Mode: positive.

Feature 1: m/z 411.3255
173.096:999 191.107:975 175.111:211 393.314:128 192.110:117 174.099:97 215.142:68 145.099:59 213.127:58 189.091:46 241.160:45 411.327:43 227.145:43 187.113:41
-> Ion formula C28H43O2+; adduct and structure open. Likely class: Steroids and steroid derivatives. RT = 465 s.
Peak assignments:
173.096 C12H13O+
175.111 C12H15O+
189.091 C12H13O2+
191.107 C12H15O2+
213.127 C15H17O+
215.142 C15H19O+
393.314 C28H41O+ loss of H2O
411.327 C28H43O2+ (precursor)

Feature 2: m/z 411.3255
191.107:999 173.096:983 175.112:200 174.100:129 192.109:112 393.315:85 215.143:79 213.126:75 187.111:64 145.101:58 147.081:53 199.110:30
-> Ion formula C28H43O2+; adduct and structure open. Likely class: Steroids and steroid derivatives. RT = 466 s.
Peak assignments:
145.101 C11H13+
147.081 C10H11O+
173.096 C12H13O+
175.112 C12H15O+
187.111 C13H15O+
191.107 C12H15O2+
213.126 C15H17O+
215.143 C15H19O+
393.315 C28H41O+ loss of H2O

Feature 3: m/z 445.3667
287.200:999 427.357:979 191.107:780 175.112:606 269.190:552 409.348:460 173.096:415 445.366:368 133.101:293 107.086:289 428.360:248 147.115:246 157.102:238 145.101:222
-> Ion formula C29H49O3+; adduct and structure open. Likely class: Steroids and steroid derivatives. RT = 396 s.
Peak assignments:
107.086 C8H11+
133.101 C10H13+
145.101 C11H13+
157.102 C12H13+
173.096 C12H13O+
175.112 C12H15O+
191.107 C12H15O2+
287.200 C19H27O2+
409.348 C29H45O+ loss of 2 H2O
427.357 C29H47O2+ loss of H2O
445.366 C29H49O3+ (precursor)

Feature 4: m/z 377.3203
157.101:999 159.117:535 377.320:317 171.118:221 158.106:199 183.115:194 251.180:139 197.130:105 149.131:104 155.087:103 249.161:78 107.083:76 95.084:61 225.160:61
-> Ion formula C28H41+; adduct and structure open. This ion alone may not settle the call. RT = 417 s.
Peak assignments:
157.101 C12H13+
159.117 C12H15+
251.180 C19H23+
377.320 C28H41+ (precursor)

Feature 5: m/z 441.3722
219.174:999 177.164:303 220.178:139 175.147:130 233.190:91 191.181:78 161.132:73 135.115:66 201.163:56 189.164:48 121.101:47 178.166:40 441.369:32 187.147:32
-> Ion formula C30H49O2+; adduct and structure open. RT = 465 s.
Peak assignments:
121.101 C9H13+
161.132 C12H17+
175.147 C13H19+
177.164 C13H21+
189.164 C14H21+
201.163 C15H21+
219.174 C15H23O+
233.190 C16H25O+
441.369 C30H49O2+ (precursor)

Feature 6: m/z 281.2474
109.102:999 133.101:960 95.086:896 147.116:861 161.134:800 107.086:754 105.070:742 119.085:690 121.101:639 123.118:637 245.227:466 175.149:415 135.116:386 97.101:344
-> Ion formula C18H33O2+; adduct and structure open. RT = 444 s.
Peak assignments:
95.086 C7H11+
97.101 C7H13+
105.070 C8H9+
107.086 C8H11+
109.102 C8H13+
119.085 C9H11+
121.101 C9H13+
123.118 C9H15+
133.101 C10H13+
135.116 C10H15+
147.116 C11H15+
245.227 C18H29+ loss of 2 H2O

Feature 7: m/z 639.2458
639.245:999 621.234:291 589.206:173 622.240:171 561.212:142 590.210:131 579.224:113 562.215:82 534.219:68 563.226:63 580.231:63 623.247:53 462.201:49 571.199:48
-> Likely formula C35H34N4O8 ([M+H]+, ion C35H35N4O8+). Likely class: Tetrapyrroles and derivatives. RT = 399 s.
Peak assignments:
462.201 C26H28N3O5+
561.212 C33H29N4O5+ loss of C2H6O3
562.215 C30H32N3O8+ loss of C5H3N
563.226 C33H31N4O5+ loss of C2H4O3
571.199 C34H27N4O5+ loss of CH8O3
579.224 C33H31N4O6+ loss of C2H4O2
589.206 C34H29N4O6+ loss of CH6O2
621.234 C35H33N4O7+ loss of H2O
622.240 C35H34N4O7+•
639.245 C35H35N4O8+ (precursor)

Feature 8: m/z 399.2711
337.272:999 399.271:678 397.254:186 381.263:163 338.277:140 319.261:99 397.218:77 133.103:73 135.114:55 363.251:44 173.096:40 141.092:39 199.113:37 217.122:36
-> Ion formula C20H40NaO6+; adduct and structure open. RT = 217 s.
Peak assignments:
319.261 C19H36NaO2+ loss of CH4O4
337.272 C19H38NaO3+ loss of CH2O3
381.263 C20H38NaO5+ loss of H2O
399.271 C20H40NaO6+ (precursor)

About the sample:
Species: Atta texana
Acquired on: maXis
Sample: setting: fungus garden layer B; material: fungus garden; extract: dichloromethane-methanol (2:1); method: C18 reversed phase LC, maXis Q-TOF, ESI positive
Title: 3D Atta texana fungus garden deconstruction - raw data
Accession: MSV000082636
